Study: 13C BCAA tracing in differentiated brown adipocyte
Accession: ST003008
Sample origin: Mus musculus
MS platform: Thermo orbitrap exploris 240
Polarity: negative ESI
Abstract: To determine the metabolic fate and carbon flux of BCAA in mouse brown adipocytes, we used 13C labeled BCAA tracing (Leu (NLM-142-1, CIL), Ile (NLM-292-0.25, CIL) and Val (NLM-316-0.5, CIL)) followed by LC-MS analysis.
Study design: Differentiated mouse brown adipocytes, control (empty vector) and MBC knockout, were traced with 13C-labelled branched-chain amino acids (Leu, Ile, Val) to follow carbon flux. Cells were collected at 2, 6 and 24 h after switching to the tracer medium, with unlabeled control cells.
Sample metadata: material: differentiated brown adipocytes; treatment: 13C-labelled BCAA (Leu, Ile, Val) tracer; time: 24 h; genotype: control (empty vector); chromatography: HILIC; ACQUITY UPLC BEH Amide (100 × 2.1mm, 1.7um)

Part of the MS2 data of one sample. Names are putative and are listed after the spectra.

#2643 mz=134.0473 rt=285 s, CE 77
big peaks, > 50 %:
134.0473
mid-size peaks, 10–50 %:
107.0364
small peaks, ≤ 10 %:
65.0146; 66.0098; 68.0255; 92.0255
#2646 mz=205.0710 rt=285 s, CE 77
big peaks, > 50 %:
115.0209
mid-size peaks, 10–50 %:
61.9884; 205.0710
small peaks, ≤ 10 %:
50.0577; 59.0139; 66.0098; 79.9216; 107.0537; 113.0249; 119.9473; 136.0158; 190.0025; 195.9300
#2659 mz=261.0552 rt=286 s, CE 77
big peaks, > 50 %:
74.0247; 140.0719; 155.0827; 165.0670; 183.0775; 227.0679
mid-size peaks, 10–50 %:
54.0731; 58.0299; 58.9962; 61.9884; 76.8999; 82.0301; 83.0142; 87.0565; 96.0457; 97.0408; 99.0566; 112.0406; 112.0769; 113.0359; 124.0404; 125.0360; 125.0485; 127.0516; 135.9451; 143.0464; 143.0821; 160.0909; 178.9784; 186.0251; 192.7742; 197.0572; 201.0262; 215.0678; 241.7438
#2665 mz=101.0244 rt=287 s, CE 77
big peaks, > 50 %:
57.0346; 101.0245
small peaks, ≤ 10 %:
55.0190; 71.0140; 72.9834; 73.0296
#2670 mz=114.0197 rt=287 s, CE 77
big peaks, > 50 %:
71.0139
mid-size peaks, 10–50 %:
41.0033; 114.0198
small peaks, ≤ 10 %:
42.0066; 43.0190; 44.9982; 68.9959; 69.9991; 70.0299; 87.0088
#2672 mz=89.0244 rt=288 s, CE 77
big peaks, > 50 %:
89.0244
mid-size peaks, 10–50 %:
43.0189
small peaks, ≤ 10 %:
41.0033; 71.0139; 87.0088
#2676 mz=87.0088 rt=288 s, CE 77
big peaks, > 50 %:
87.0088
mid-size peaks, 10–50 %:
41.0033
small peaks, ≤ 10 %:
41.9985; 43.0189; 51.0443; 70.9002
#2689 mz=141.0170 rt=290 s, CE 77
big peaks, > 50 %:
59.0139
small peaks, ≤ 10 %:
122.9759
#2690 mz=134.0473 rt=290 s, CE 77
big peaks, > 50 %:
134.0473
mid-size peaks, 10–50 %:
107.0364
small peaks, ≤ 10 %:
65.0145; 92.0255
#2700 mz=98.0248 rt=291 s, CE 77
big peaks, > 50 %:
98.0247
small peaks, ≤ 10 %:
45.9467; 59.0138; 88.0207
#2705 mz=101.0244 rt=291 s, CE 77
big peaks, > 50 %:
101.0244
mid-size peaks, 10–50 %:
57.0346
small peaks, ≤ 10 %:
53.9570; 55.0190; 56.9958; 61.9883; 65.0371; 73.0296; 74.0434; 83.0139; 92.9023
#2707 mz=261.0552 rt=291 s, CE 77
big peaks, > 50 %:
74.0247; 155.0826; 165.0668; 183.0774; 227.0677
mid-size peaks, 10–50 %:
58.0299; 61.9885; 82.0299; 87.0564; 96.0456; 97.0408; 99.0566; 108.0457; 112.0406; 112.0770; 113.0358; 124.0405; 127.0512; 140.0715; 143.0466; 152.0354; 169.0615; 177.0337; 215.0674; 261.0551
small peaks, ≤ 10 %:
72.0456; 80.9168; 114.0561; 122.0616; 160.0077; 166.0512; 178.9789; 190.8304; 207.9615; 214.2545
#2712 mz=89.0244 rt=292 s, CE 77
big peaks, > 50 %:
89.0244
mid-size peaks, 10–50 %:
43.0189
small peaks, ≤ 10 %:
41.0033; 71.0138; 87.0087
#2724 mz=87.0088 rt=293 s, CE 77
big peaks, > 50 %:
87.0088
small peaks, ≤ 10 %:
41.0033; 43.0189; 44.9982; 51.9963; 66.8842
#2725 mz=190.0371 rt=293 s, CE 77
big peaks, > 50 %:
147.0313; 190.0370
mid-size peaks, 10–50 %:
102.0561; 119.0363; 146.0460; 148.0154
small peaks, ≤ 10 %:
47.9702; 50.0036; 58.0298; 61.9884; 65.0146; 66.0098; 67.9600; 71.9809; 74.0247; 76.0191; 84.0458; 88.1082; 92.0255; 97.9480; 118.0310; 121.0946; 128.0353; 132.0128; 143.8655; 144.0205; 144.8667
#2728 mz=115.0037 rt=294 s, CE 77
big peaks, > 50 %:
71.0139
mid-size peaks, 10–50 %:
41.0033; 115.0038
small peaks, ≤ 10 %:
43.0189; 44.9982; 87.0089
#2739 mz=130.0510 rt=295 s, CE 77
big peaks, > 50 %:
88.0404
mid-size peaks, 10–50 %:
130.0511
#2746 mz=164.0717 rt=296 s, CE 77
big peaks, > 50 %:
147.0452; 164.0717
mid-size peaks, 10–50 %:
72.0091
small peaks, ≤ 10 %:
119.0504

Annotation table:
2643 (134.0473): Adenine, Nc1nc[nH]c2ncnc1-2; C5H5N5, [M-H]-. No standard was run.
Candidates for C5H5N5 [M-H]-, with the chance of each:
  Adenine, Nc1nc[nH]c2ncnc1-2, p=0.95
  other, p=0.05
2646 (205.0710): No annotation.
2659 (261.0552): Peaks explained: 183.0775 C8H11N2O3-, 155.0827 C7H11N2O2-, 140.0719 C7H10NO2-, 74.0247 C2H4NO2-. Composition C9H13N2O5S-; not identified further. Likely class: Carboxylic acids and derivatives.
2665 (101.0244): Peaks explained: 73.0296 C3H5O2-, 57.0346 C3H5O-. Composition C4H5O3-; not identified further. Possibly formed in the source.
2670 (114.0197): Ion C4H4NO3-, likely [M-H]- of C4H5NO3; structure open.
Candidates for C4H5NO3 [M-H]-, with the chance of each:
  4-oxoazetidine-2-carboxylic acid, O=C1CC(C(=O)O)N1, p=0.07
  4-hydroxy-5-methyl-1,2-oxazol-3-one, Cc1o[nH]c(=O)c1O, p=0.04
  2H-oxazine-3,4-diol, OC1=C(O)NOC=C1, p=0.04
  4,5-dihydro-1,2-oxazole-5-carboxylic acid, O=C(O)C1CC=NO1, p=0.03
  other, p=0.82
2672 (89.0244): Composition C3H5O3-; not identified further. Possibly formed in the source.
2676 (87.0088): Peaks explained: 43.0189 C2H3O-, 41.0033 C2HO-. Composition C3H3O3-; not identified further.
2689 (141.0170): Ion C4H6NaO4-, likely [M+Na-2H]- of C4H8O4; structure open. This ion alone may not settle the call.
2690 (134.0473): Adenine, Nc1nc[nH]c2ncnc1-2; C5H5N5, [M-H]-. No standard was run.
Candidates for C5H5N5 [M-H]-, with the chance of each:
  Adenine, Nc1nc[nH]c2ncnc1-2, p=0.95
  other, p=0.05
2700 (98.0248): Ion C4H4NO2-, likely [M-H]- of C4H5NO2; structure open.
Candidates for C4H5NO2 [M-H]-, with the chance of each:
  Succinimide, O=C1CCC(=O)N1, p=0.28
  isocyano propanoate, [C-]#[N+]OC(=O)CC, p=0.04
  other, p=0.68
2705 (101.0244): Composition C4H5O3-; not identified further. Possibly formed in the source.
2707 (261.0552): Composition C9H13N2O5S-; not identified further. Likely class: Carboxylic acids and derivatives.
2712 (89.0244): Composition C3H5O3-; not identified further. Possibly formed in the source.
2724 (87.0088): Composition C3H3O3-; not identified further.
2725 (190.0371): Composition C7H4N5O2-; not identified further. Likely class: Pteridines and derivatives.
2728 (115.0037): Unknown.
2739 (130.0510): Composition C5H8NO3-; not identified further. Likely class: Carboxylic acids and derivatives.
2746 (164.0717): Phenylalanine, NC(Cc1ccccc1)C(=O)O; C9H11NO2, [M-H]-. No standard was run. Likely class: Carboxylic acids and derivatives.
Candidates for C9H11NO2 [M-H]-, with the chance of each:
  Phenylalanine, NC(Cc1ccccc1)C(=O)O, p=0.97
  other, p=0.03
